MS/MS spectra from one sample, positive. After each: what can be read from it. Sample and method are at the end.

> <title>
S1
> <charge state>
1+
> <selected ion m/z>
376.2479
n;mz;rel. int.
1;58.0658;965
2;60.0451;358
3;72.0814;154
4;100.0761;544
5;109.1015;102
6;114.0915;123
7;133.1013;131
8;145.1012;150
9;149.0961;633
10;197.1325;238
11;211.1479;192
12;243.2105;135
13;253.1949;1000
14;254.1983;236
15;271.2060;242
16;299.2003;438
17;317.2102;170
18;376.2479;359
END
Ion formula C22H34NO4+; adduct and structure open. Likely class: Prenol lipids. tR 4.1 min.
Annotated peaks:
- m/z 58.0658 C3H8N+
- m/z 60.0451 C2H6NO+
- m/z 72.0814 C4H10N+
- m/z 100.0761 C5H10NO+
- m/z 109.1015 C8H13+
- m/z 114.0915 C6H12NO+
- m/z 149.0961 C10H13O+
- m/z 197.1325 C15H17+
- m/z 211.1479 C16H19+
- m/z 243.2105 C18H27+
- m/z 253.1949 C19H25+
- m/z 271.2060 C19H27O+
- m/z 299.2003 C20H27O2+ (C2H7NO2 lost)
- m/z 376.2479 C22H34NO4+ precursor

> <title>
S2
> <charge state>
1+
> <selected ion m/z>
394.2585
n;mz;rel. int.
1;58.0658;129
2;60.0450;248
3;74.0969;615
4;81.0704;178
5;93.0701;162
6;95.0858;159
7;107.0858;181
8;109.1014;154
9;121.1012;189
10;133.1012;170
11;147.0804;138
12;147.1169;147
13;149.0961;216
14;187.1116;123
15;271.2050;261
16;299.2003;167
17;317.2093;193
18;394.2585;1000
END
Ion formula C22H36NO5+; adduct and structure open. Likely class: Prenol lipids. tR 4.1 min.
Annotated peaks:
- m/z 58.0658 C3H8N+
- m/z 60.0450 C2H6NO+
- m/z 74.0969 C4H12N+
- m/z 81.0704 C6H9+
- m/z 93.0701 C7H9+
- m/z 95.0858 C7H11+
- m/z 107.0858 C8H11+
- m/z 109.1014 C8H13+
- m/z 147.0804 C10H11O+
- m/z 149.0961 C10H13O+
- m/z 187.1116 C13H15O+
- m/z 271.2050 C19H27O+
- m/z 299.2003 C20H27O2+ (C2H9NO3 lost)
- m/z 394.2585 C22H36NO5+ precursor

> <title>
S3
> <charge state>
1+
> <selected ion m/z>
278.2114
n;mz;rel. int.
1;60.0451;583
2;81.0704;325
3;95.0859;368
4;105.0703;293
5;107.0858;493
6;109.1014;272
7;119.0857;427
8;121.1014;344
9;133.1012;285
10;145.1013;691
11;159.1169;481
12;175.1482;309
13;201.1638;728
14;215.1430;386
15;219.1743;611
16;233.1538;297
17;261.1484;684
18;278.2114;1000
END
Ion formula C17H28NO2+; adduct and structure open. tR 4.1 min.
Annotated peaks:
- m/z 60.0451 C2H6NO+
- m/z 81.0704 C6H9+
- m/z 95.0859 C7H11+
- m/z 105.0703 C8H9+
- m/z 107.0858 C8H11+
- m/z 109.1014 C8H13+
- m/z 119.0857 C9H11+
- m/z 175.1482 C13H19+
- m/z 201.1638 C15H21+ (C2H7NO2 lost)
- m/z 215.1430 C15H19O+ (C2H9NO lost)
- m/z 219.1743 C15H23O+ (C2H5NO lost)
- m/z 233.1538 C15H21O2+ (C2H7N lost)
- m/z 278.2114 C17H28NO2+ precursor

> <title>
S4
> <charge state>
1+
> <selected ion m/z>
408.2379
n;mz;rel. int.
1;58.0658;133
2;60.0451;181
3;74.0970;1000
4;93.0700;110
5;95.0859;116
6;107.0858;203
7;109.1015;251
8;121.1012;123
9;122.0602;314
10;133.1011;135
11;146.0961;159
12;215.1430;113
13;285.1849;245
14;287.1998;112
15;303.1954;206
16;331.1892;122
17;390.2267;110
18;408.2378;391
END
Ion formula C22H34NO6+; adduct and structure open. tR 4.2 min.
Annotated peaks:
- m/z 58.0658 C3H8N+
- m/z 60.0451 C2H6NO+
- m/z 74.0970 C4H12N+
- m/z 93.0700 C7H9+
- m/z 95.0859 C7H11+
- m/z 107.0858 C8H11+
- m/z 109.1015 C8H13+
- m/z 122.0602 C7H8NO+
- m/z 146.0961 C10H12N+
- m/z 215.1430 C15H19O+
- m/z 285.1849 C19H25O2+
- m/z 303.1954 C19H27O3+
- m/z 408.2378 C22H34NO6+ precursor

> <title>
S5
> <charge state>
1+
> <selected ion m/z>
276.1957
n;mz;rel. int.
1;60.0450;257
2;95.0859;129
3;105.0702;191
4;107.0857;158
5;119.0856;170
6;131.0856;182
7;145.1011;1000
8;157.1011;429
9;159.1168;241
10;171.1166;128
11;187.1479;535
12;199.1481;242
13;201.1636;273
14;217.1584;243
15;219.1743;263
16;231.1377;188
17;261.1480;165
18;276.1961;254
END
Ion formula C17H26NO2+; adduct and structure open. tR 4.2 min.
Annotated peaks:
- m/z 60.0450 C2H6NO+
- m/z 95.0859 C7H11+
- m/z 105.0702 C8H9+
- m/z 107.0857 C8H11+
- m/z 119.0856 C9H11+
- m/z 187.1479 C14H19+ (C3H7NO2 lost)
- m/z 199.1481 C15H19+ (C2H7NO2 lost)
- m/z 201.1636 C15H21+ (C2H5NO2 lost)
- m/z 217.1584 C15H21O+ (C2H5NO lost)
- m/z 219.1743 C15H23O+ (C2H3NO lost)
- m/z 231.1377 C15H19O2+ (C2H7N lost)
- m/z 276.1961 C17H26NO2+ precursor

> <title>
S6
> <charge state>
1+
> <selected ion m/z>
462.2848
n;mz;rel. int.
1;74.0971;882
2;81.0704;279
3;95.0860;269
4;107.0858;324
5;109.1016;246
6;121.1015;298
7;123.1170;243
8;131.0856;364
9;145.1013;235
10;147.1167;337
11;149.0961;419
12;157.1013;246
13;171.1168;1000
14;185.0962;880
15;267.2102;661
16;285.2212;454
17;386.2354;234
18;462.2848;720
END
Ion formula C26H40NO6+; adduct and structure open. tR 4.2 min.
Annotated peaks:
- m/z 81.0704 C6H9+
- m/z 95.0860 C7H11+
- m/z 107.0858 C8H11+
- m/z 109.1016 C8H13+
- m/z 149.0961 C10H13O+
- m/z 185.0962 C13H13O+
- m/z 267.2102 C20H27+
- m/z 285.2212 C20H29O+
- m/z 462.2848 C26H40NO6+ precursor

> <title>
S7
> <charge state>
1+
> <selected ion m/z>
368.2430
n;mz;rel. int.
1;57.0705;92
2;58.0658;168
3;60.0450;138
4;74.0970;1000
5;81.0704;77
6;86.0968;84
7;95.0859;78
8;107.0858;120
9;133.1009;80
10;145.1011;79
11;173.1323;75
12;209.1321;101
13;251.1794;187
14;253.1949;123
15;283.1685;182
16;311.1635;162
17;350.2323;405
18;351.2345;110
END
Ion formula C20H34NO5+; adduct and structure open. tR 4.2 min.
Annotated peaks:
- m/z 57.0705 C4H9+
- m/z 81.0704 C6H9+
- m/z 95.0859 C7H11+
- m/z 107.0858 C8H11+
- m/z 251.1794 C19H23+
- m/z 253.1949 C19H25+
- m/z 350.2323 C20H32NO4+ (H2O lost)

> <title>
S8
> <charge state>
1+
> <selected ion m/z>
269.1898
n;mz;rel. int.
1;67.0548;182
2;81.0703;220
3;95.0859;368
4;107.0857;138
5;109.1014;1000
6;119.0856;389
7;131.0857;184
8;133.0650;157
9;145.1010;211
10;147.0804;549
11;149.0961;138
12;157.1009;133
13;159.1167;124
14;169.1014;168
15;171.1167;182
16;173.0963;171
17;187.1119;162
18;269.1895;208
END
Ion formula C19H25O+; adduct and structure open. Possibly formed in the source. tR 4.2 min.
Annotated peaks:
- m/z 67.0548 C5H7+
- m/z 81.0703 C6H9+
- m/z 95.0859 C7H11+
- m/z 107.0857 C8H11+
- m/z 109.1014 C8H13+
- m/z 119.0856 C9H11+
- m/z 133.0650 C9H9O+
- m/z 147.0804 C10H11O+
- m/z 149.0961 C10H13O+
- m/z 169.1014 C13H13+
- m/z 173.0963 C12H13O+ (C7H12 lost)
- m/z 187.1119 C13H15O+ (C6H10 lost)
- m/z 269.1895 C19H25O+ precursor

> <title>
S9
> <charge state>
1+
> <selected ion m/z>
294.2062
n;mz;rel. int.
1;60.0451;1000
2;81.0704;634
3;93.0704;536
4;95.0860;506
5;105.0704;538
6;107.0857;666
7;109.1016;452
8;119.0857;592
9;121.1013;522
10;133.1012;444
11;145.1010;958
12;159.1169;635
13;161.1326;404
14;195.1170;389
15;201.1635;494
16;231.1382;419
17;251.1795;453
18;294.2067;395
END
Ion formula C17H28NO3+; adduct and structure open. tR 4.2 min.
Annotated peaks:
- m/z 60.0451 C2H6NO+
- m/z 81.0704 C6H9+
- m/z 93.0704 C7H9+
- m/z 95.0860 C7H11+
- m/z 105.0704 C8H9+
- m/z 107.0857 C8H11+
- m/z 109.1016 C8H13+
- m/z 119.0857 C9H11+
- m/z 195.1170 C15H15+ (C2H13NO3 lost)
- m/z 201.1635 C15H21+ (C2H7NO3 lost)
- m/z 231.1382 C15H19O2+ (C2H9NO lost)
- m/z 294.2067 C17H28NO3+ precursor

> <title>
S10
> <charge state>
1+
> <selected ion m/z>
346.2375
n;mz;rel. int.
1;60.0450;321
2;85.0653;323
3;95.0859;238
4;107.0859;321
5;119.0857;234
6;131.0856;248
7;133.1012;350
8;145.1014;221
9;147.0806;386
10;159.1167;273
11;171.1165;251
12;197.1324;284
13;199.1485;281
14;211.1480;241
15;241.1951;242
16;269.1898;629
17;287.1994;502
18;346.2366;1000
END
Ion formula C21H32NO3+; adduct and structure open. tR 4.2 min.
Annotated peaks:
- m/z 60.0450 C2H6NO+
- m/z 85.0653 C5H9O+
- m/z 95.0859 C7H11+
- m/z 107.0859 C8H11+
- m/z 119.0857 C9H11+
- m/z 147.0806 C10H11O+
- m/z 197.1324 C15H17+
- m/z 199.1485 C15H19+
- m/z 211.1480 C16H19+
- m/z 241.1951 C18H25+
- m/z 269.1898 C19H25O+ (C2H7NO2 lost)
- m/z 346.2366 C21H32NO3+ precursor

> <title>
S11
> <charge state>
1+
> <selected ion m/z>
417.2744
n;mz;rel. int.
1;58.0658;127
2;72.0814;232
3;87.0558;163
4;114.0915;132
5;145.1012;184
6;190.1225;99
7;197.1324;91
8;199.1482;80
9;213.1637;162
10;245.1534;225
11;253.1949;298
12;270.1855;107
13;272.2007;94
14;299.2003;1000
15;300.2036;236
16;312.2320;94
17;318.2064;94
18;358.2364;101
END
Ion formula C24H37N2O4+; adduct and structure open. This ion alone may not settle the call. tR 4.2 min.
Annotated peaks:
- m/z 58.0658 C3H8N+
- m/z 72.0814 C4H10N+
- m/z 87.0558 C3H7N2O+
- m/z 114.0915 C6H12NO+
- m/z 190.1225 C12H16NO+
- m/z 197.1324 C15H17+
- m/z 199.1482 C15H19+
- m/z 213.1637 C16H21+
- m/z 245.1534 C16H21O2+
- m/z 253.1949 C19H25+
- m/z 270.1855 C18H24NO+
- m/z 272.2007 C18H26NO+
- m/z 299.2003 C20H27O2+
- m/z 312.2320 C21H30NO+
- m/z 318.2064 C19H28NO3+ (C5H9NO lost)

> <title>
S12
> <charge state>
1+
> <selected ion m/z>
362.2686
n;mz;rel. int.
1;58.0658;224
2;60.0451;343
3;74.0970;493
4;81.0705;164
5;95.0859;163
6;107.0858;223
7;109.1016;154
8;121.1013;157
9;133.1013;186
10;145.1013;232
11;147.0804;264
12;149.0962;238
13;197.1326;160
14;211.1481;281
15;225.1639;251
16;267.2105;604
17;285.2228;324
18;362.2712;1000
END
Ion formula C22H36NO3+; adduct and structure open. tR 4.2 min.
Annotated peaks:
- m/z 81.0705 C6H9+
- m/z 95.0859 C7H11+
- m/z 107.0858 C8H11+
- m/z 109.1016 C8H13+
- m/z 147.0804 C10H11O+
- m/z 149.0962 C10H13O+
- m/z 197.1326 C15H17+
- m/z 267.2105 C20H27+ (C2H9NO3 lost)
- m/z 362.2712 C22H36NO3+ precursor

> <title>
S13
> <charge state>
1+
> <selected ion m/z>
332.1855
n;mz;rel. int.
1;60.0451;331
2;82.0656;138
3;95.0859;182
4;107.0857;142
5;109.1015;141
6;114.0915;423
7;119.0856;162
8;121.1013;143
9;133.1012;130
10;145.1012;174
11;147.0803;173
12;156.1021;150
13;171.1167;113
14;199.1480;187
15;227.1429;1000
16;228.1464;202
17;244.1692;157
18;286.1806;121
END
Ion formula C19H26NO4+; adduct and structure open. tR 4.2 min.
Annotated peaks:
- m/z 60.0451 C2H6NO+
- m/z 82.0656 C5H8N+
- m/z 95.0859 C7H11+
- m/z 107.0857 C8H11+
- m/z 109.1015 C8H13+
- m/z 114.0915 C6H12NO+
- m/z 119.0856 C9H11+
- m/z 147.0803 C10H11O+
- m/z 156.1021 C8H14NO2+
- m/z 199.1480 C15H19+
- m/z 227.1429 C16H19O+
- m/z 244.1692 C16H22NO+ (C3H4O3 lost)
- m/z 286.1806 C18H24NO2+ (CH2O2 lost)

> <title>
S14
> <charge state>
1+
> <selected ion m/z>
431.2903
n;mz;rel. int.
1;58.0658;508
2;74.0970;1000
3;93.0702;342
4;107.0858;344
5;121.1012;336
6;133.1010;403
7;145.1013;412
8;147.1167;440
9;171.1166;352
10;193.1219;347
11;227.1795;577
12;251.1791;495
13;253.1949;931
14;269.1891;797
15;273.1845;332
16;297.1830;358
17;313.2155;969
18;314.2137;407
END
Ion formula C25H39N2O4+; adduct and structure open. This ion alone may not settle the call. tR 4.2 min.
Annotated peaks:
- m/z 58.0658 C3H8N+
- m/z 74.0970 C4H12N+
- m/z 93.0702 C7H9+
- m/z 107.0858 C8H11+
- m/z 193.1219 C12H17O2+
- m/z 227.1795 C17H23+
- m/z 251.1791 C19H23+
- m/z 253.1949 C19H25+
- m/z 273.1845 C18H25O2+

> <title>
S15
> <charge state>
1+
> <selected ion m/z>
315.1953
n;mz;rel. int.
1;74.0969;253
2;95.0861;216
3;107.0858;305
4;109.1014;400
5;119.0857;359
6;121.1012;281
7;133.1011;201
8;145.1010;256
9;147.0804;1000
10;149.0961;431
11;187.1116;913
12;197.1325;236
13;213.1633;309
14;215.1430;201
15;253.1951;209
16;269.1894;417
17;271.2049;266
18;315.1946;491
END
Ion formula C20H27O3+; adduct and structure open. tR 4.2 min.
Annotated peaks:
- m/z 95.0861 C7H11+
- m/z 107.0858 C8H11+
- m/z 109.1014 C8H13+
- m/z 119.0857 C9H11+
- m/z 147.0804 C10H11O+
- m/z 149.0961 C10H13O+
- m/z 187.1116 C13H15O+
- m/z 197.1325 C15H17+
- m/z 213.1633 C16H21+
- m/z 215.1430 C15H19O+
- m/z 253.1951 C19H25+ (CH2O3 lost)
- m/z 269.1894 C19H25O+ (CH2O2 lost)
- m/z 315.1946 C20H27O3+ precursor

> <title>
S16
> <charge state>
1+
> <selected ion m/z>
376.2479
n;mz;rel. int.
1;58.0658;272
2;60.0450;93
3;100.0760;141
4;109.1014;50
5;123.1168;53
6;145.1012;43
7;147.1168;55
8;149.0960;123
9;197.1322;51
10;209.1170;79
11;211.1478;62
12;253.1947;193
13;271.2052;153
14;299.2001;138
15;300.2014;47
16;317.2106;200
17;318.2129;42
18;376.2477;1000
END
Ion formula C22H34NO4+; adduct and structure open. Likely class: Prenol lipids. tR 4.2 min.
Annotated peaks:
- m/z 58.0658 C3H8N+
- m/z 60.0450 C2H6NO+
- m/z 100.0760 C5H10NO+
- m/z 109.1014 C8H13+
- m/z 149.0960 C10H13O+
- m/z 197.1322 C15H17+
- m/z 209.1170 C12H17O3+
- m/z 211.1478 C16H19+
- m/z 253.1947 C19H25+
- m/z 271.2052 C19H27O+
- m/z 299.2001 C20H27O2+ (C2H7NO2 lost)
- m/z 317.2106 C20H29O3+ (C2H5NO lost)
- m/z 376.2477 C22H34NO4+ precursor

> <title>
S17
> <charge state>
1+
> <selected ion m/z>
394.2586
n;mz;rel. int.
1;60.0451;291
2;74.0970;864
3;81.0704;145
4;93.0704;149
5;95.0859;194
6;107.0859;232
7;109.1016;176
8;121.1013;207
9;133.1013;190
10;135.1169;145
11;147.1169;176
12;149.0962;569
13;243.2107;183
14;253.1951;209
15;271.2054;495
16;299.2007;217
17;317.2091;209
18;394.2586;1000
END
Ion formula C22H36NO5+; adduct and structure open. Likely class: Prenol lipids. tR 4.2 min.
Annotated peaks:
- m/z 60.0451 C2H6NO+
- m/z 74.0970 C4H12N+
- m/z 81.0704 C6H9+
- m/z 93.0704 C7H9+
- m/z 95.0859 C7H11+
- m/z 107.0859 C8H11+
- m/z 109.1016 C8H13+
- m/z 149.0962 C10H13O+
- m/z 243.2107 C18H27+
- m/z 253.1951 C19H25+
- m/z 271.2054 C19H27O+
- m/z 299.2007 C20H27O2+ (C2H9NO3 lost)
- m/z 394.2586 C22H36NO5+ precursor

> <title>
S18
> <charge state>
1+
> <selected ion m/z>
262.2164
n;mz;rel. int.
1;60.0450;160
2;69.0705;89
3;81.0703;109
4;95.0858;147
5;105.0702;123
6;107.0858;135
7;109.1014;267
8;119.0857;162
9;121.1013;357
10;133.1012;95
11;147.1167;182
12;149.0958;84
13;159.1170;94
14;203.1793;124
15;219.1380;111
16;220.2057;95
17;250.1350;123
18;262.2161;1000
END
Ion formula C17H28NO+; adduct and structure open. tR 4.2 min.
Annotated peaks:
- m/z 60.0450 C2H6NO+
- m/z 69.0705 C5H9+
- m/z 81.0703 C6H9+
- m/z 95.0858 C7H11+
- m/z 105.0702 C8H9+
- m/z 107.0858 C8H11+
- m/z 109.1014 C8H13+
- m/z 119.0857 C9H11+
- m/z 149.0958 C10H13O+
- m/z 203.1793 C15H23+ (C2H5NO lost)
- m/z 220.2057 C15H26N+ (C2H2O lost)
- m/z 262.2161 C17H28NO+ precursor

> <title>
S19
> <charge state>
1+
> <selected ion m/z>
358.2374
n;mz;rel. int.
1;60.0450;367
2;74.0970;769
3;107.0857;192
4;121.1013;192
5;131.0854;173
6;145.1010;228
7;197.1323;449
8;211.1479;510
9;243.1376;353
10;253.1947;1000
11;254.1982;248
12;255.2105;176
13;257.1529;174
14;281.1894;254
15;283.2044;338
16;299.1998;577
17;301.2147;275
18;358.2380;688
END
Ion formula C22H32NO3+; adduct and structure open. Likely class: Prenol lipids. tR 4.2 min.
Annotated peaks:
- m/z 60.0450 C2H6NO+
- m/z 74.0970 C4H12N+
- m/z 107.0857 C8H11+
- m/z 197.1323 C15H17+
- m/z 211.1479 C16H19+
- m/z 243.1376 C16H19O2+
- m/z 253.1947 C19H25+
- m/z 255.2105 C19H27+
- m/z 257.1529 C17H21O2+
- m/z 281.1894 C20H25O+ (C2H7NO2 lost)
- m/z 358.2380 C22H32NO3+ precursor

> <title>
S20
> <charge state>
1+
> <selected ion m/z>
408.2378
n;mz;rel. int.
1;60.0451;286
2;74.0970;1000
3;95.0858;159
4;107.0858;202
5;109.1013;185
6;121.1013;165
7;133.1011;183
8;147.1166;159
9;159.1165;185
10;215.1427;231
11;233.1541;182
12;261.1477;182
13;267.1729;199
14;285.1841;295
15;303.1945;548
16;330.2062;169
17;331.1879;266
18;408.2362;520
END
Ion formula C22H34NO6+; adduct and structure open. tR 4.2 min.
Annotated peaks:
- m/z 60.0451 C2H6NO+
- m/z 74.0970 C4H12N+
- m/z 95.0858 C7H11+
- m/z 107.0858 C8H11+
- m/z 109.1013 C8H13+
- m/z 215.1427 C15H19O+
- m/z 233.1541 C15H21O2+
- m/z 330.2062 C20H28NO3+ (C2H6O3 lost)
- m/z 408.2362 C22H34NO6+ precursor

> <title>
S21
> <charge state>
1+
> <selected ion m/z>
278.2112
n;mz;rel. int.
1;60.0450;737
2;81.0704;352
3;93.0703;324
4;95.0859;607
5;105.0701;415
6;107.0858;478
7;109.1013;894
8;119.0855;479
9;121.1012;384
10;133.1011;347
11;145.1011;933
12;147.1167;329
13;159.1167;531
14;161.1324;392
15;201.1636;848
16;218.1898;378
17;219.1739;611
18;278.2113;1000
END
Ion formula C17H28NO2+; adduct and structure open. tR 4.3 min.
Annotated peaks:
- m/z 60.0450 C2H6NO+
- m/z 81.0704 C6H9+
- m/z 93.0703 C7H9+
- m/z 95.0859 C7H11+
- m/z 105.0701 C8H9+
- m/z 107.0858 C8H11+
- m/z 109.1013 C8H13+
- m/z 119.0855 C9H11+
- m/z 201.1636 C15H21+ (C2H7NO2 lost)
- m/z 218.1898 C15H24N+ (C2H4O2 lost)
- m/z 219.1739 C15H23O+ (C2H5NO lost)
- m/z 278.2113 C17H28NO2+ precursor

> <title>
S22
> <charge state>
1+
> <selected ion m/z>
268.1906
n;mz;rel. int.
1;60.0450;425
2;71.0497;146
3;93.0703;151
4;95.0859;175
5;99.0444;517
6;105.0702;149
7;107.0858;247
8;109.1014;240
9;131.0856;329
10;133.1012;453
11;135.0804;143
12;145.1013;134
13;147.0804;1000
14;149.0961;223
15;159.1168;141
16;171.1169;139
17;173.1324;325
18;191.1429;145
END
Ion formula C15H26NO3+; adduct and structure open. tR 4.3 min.
Annotated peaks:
- m/z 71.0497 C4H7O+
- m/z 93.0703 C7H9+
- m/z 95.0859 C7H11+
- m/z 99.0444 C5H7O2+
- m/z 105.0702 C8H9+
- m/z 107.0858 C8H11+
- m/z 109.1014 C8H13+
- m/z 135.0804 C9H11O+
- m/z 147.0804 C10H11O+
- m/z 149.0961 C10H13O+
- m/z 191.1429 C13H19O+ (C2H7NO2 lost)

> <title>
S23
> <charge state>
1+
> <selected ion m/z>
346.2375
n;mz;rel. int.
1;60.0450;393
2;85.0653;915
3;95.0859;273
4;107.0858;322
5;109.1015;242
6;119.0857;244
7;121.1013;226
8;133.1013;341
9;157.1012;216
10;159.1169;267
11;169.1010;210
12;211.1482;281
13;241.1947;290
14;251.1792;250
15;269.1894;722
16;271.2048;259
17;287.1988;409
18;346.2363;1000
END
Ion formula C21H32NO3+; adduct and structure open. tR 4.3 min.
Annotated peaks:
- m/z 60.0450 C2H6NO+
- m/z 85.0653 C5H9O+
- m/z 95.0859 C7H11+
- m/z 107.0858 C8H11+
- m/z 109.1015 C8H13+
- m/z 119.0857 C9H11+
- m/z 169.1010 C13H13+
- m/z 211.1482 C16H19+
- m/z 241.1947 C18H25+
- m/z 251.1792 C19H23+ (C2H9NO3 lost)
- m/z 269.1894 C19H25O+ (C2H7NO2 lost)
- m/z 346.2363 C21H32NO3+ precursor

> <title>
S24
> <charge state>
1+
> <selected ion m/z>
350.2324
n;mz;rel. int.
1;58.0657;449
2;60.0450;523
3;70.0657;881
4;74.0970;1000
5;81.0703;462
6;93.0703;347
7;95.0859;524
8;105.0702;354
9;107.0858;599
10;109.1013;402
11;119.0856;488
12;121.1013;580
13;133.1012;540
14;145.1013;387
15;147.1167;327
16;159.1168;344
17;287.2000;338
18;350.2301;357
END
Ion formula C20H32NO4+; adduct and structure open. tR 4.3 min.
Annotated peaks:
- m/z 81.0703 C6H9+
- m/z 93.0703 C7H9+
- m/z 95.0859 C7H11+
- m/z 105.0702 C8H9+
- m/z 107.0858 C8H11+
- m/z 109.1013 C8H13+
- m/z 119.0856 C9H11+
- m/z 287.2000 C19H27O2+ (CH5NO2 lost)
- m/z 350.2301 C20H32NO4+ precursor

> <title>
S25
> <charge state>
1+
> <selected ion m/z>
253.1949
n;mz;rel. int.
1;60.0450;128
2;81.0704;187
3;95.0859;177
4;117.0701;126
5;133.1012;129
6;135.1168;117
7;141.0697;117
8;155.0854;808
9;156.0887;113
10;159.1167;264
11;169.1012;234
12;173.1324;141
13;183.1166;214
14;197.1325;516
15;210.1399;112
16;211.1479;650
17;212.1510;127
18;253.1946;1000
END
Ion formula C19H25+; adduct and structure open. tR 4.3 min.
Annotated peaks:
- m/z 81.0704 C6H9+
- m/z 95.0859 C7H11+
- m/z 117.0701 C9H9+
- m/z 141.0697 C11H9+
- m/z 155.0854 C12H11+ (C7H14 lost)
- m/z 169.1012 C13H13+ (C6H12 lost)
- m/z 183.1166 C14H15+ (C5H10 lost)
- m/z 197.1325 C15H17+ (C4H8 lost)
- m/z 210.1399 C16H18+•
- m/z 211.1479 C16H19+ (C3H6 lost)
- m/z 253.1946 C19H25+ precursor

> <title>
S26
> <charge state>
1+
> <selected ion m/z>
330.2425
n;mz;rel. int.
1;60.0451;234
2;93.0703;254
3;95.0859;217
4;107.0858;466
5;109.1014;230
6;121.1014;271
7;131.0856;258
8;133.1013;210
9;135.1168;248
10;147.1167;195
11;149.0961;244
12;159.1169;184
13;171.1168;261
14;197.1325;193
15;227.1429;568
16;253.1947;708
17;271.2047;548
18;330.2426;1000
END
Ion formula C21H32NO2+; adduct and structure open. tR 4.3 min.
Annotated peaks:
- m/z 60.0451 C2H6NO+
- m/z 93.0703 C7H9+
- m/z 95.0859 C7H11+
- m/z 107.0858 C8H11+
- m/z 109.1014 C8H13+
- m/z 149.0961 C10H13O+
- m/z 197.1325 C15H17+
- m/z 227.1429 C16H19O+
- m/z 253.1947 C19H25+ (C2H7NO2 lost)
- m/z 330.2426 C21H32NO2+ precursor

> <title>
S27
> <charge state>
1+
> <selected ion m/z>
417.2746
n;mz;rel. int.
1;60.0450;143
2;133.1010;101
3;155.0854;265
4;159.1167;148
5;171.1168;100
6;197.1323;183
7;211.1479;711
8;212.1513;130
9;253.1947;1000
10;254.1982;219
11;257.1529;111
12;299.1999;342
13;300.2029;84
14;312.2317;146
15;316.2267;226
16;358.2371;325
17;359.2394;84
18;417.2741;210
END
Ion formula C24H37N2O4+; adduct and structure open. This ion alone may not settle the call. tR 4.3 min.
Annotated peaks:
- m/z 60.0450 C2H6NO+
- m/z 155.0854 C12H11+
- m/z 197.1323 C15H17+
- m/z 211.1479 C16H19+
- m/z 253.1947 C19H25+
- m/z 257.1529 C17H21O2+
- m/z 299.1999 C20H27O2+
- m/z 312.2317 C21H30NO+
- m/z 316.2267 C20H30NO2+
- m/z 358.2371 C22H32NO3+ (C2H5NO lost)
- m/z 417.2741 C24H37N2O4+ precursor

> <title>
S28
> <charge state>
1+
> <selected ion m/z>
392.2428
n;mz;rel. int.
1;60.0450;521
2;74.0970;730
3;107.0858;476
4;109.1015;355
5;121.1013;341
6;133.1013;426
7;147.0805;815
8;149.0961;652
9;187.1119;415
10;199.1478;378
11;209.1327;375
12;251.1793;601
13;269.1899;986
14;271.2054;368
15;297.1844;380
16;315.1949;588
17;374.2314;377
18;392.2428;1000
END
Ion formula C22H34NO5+; adduct and structure open. Likely class: Prenol lipids. tR 4.3 min.
Annotated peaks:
- m/z 107.0858 C8H11+
- m/z 109.1015 C8H13+
- m/z 147.0805 C10H11O+
- m/z 149.0961 C10H13O+
- m/z 187.1119 C13H15O+
- m/z 199.1478 C15H19+
- m/z 209.1327 C16H17+
- m/z 251.1793 C19H23+
- m/z 269.1899 C19H25O+
- m/z 271.2054 C19H27O+
- m/z 297.1844 C20H25O2+ (C2H9NO3 lost)
- m/z 315.1949 C20H27O3+ (C2H7NO2 lost)
- m/z 392.2428 C22H34NO5+ precursor

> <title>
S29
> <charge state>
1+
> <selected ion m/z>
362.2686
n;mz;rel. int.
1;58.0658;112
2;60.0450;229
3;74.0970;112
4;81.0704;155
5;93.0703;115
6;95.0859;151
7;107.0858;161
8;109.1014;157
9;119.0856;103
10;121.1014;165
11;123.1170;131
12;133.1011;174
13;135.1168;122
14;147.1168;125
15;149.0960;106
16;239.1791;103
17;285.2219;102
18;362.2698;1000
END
Ion formula C22H36NO3+; adduct and structure open. tR 4.3 min.
Annotated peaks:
- m/z 58.0658 C3H8N+
- m/z 60.0450 C2H6NO+
- m/z 74.0970 C4H12N+
- m/z 81.0704 C6H9+
- m/z 93.0703 C7H9+
- m/z 95.0859 C7H11+
- m/z 107.0858 C8H11+
- m/z 109.1014 C8H13+
- m/z 119.0856 C9H11+
- m/z 149.0960 C10H13O+
- m/z 285.2219 C20H29O+ (C2H7NO2 lost)
- m/z 362.2698 C22H36NO3+ precursor

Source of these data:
Source given for the study: environmental samples
Acquired on: Q Exactive HF
Preparation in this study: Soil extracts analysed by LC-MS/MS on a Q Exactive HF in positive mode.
Setting: forest
Material: forest soil
Method: positive mode LC-MS/MS, Q Exactive HF
Data set: Tuebingen Forest Soil Meta-Metabolome
Tags: Soil, Meta-Metabolome
